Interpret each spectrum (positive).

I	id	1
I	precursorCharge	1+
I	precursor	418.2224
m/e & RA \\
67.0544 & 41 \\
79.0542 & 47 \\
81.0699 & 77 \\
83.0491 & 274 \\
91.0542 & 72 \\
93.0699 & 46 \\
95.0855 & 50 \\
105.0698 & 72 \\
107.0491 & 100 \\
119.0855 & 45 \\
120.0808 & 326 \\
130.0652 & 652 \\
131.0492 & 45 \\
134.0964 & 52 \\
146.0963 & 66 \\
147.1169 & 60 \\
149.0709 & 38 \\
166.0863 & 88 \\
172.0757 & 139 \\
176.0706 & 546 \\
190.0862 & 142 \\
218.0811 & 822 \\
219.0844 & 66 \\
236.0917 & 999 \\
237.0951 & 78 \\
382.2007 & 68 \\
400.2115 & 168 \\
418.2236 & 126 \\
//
Composition C23H32NO6+; not identified further. Class: Carboxylic acids and derivatives. It comes off at 4.0 min.

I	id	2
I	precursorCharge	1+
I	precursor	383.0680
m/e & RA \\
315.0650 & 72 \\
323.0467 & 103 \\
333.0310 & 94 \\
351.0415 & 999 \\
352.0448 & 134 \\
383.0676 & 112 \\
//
Fragment formulas: 351.0415 C20H12ClO4+, 333.0310 C20H10ClO3+, 323.0467 C19H12ClO3+. C21H16ClO5+; most likely C21H15ClO5 as [M+H]+. No structure assigned. It comes off at 4.4 min.

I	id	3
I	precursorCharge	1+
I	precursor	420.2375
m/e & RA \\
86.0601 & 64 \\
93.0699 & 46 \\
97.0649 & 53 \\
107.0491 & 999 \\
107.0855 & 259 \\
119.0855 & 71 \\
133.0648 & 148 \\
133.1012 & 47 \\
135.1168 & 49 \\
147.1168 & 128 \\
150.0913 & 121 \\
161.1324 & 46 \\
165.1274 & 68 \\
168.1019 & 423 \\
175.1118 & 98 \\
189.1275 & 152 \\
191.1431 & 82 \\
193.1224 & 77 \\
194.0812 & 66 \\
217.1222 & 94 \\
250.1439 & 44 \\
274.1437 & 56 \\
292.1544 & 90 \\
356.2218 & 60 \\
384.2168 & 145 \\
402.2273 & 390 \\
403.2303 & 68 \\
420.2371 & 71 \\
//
C23H34NO6+; most likely C23H33NO6 as [M+H]+. No structure assigned. It comes off at 4.1 min.

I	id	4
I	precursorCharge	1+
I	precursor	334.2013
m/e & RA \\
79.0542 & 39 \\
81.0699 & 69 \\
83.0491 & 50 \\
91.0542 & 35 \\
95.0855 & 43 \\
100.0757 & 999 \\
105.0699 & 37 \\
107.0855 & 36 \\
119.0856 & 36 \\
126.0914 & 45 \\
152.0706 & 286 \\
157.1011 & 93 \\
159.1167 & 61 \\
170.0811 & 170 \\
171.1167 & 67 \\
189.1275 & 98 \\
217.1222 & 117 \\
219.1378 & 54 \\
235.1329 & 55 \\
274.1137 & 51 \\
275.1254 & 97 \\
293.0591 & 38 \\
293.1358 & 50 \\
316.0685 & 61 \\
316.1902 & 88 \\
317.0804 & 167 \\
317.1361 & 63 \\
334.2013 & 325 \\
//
Fragment formulas: 152.0706 C8H10NO2+, 100.0757 C5H10NO+. Composition C19H28NO4+; not identified further. It comes off at 3.9 min.

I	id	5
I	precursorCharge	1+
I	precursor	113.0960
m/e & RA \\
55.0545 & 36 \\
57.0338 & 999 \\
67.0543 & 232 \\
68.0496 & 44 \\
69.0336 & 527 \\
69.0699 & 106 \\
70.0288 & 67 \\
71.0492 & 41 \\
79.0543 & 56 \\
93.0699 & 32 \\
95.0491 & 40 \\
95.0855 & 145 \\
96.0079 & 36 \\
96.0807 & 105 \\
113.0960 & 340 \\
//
Peaks explained: 69.0336 C4H5O+, 57.0338 C3H5O+. C7H13O+; most likely C7H12O as [M+H]+. No structure assigned. It comes off at 4.1 min.
Ranked candidates for C7H12O [M+H]+: 4-Heptenal, CCC=CCCC=O 25% | 1,6-Heptadien-4-ol, C=CCC(O)CC=C 4% | other 71%

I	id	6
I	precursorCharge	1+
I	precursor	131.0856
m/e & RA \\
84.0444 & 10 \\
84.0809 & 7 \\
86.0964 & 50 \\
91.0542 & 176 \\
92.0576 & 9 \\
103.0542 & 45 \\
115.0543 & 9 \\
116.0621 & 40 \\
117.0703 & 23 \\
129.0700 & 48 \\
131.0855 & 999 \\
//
Level 4: C10H11+. It comes off at 3.8 min.

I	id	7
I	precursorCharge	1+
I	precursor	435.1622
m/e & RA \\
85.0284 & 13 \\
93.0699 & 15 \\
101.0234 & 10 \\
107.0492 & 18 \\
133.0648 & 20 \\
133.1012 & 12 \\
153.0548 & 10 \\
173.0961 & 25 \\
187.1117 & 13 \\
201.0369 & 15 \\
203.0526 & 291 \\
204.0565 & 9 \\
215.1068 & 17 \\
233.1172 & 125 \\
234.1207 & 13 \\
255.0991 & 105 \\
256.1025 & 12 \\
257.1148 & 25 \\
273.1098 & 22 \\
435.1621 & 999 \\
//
C20H28NaO9+; most likely C20H28O9 as [M+Na]+. No structure assigned. It comes off at 4.3 min.

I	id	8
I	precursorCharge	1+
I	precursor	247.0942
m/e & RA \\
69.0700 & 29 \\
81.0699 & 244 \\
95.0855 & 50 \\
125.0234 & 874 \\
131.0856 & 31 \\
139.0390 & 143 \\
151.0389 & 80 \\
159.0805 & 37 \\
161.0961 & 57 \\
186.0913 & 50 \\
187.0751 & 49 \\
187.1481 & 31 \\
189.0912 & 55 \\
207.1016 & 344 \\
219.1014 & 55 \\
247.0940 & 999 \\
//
Composition C12H16NaO4+; not identified further. This ion alone may not settle the call. It comes off at 4.0 min.

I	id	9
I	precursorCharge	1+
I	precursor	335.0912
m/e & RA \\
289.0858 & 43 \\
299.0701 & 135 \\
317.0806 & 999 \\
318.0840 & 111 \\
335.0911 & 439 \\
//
Composition C20H15O5+; not identified further. It comes off at 4.2 min.

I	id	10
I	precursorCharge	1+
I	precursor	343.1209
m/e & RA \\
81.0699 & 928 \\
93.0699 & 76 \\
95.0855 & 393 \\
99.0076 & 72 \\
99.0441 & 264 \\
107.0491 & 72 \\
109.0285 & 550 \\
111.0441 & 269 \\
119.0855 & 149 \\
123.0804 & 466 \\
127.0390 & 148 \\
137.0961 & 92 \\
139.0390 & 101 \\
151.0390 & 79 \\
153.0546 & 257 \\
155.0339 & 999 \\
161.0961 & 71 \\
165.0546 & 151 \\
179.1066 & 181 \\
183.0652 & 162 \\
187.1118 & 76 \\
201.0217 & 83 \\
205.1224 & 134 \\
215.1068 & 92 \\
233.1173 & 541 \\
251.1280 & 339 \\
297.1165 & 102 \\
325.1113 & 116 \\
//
C16H23O6S+; most likely C16H22O6S as [M+H]+. No structure assigned. It comes off at 4.1 min.

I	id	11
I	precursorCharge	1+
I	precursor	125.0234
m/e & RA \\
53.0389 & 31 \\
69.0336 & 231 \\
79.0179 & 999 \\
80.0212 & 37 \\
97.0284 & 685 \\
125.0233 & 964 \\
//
Composition C6H5O3+; not identified further. May be an in-source fragment of scan 8. It comes off at 4.0 min.

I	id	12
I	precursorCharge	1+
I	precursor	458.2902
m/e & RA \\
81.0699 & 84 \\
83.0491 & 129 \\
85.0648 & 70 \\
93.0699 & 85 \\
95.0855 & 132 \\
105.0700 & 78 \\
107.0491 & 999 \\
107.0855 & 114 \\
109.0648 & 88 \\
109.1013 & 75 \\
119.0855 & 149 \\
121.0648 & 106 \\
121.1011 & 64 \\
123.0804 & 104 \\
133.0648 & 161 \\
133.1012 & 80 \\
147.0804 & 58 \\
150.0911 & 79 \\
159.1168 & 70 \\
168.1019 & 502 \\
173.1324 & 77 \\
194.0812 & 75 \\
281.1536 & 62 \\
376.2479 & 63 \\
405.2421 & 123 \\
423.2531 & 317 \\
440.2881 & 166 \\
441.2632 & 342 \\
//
Fragment formulas: 441.2632 C27H37O5+, 423.2531 C27H35O4+, 168.1019 C9H14NO2+, 107.0491 C7H7O+. Composition C27H40NO5+; not identified further. It comes off at 4.3 min.

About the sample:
Source: Alternaria
Acquired on: Q Exactive
Extract: ethyl acetate
Time: 3 weeks
Material: fungal culture extract
Method: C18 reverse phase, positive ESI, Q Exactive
Project: Chemical and Genetic Fungal Diversity
Tags: LCMS, ALTERNARIA
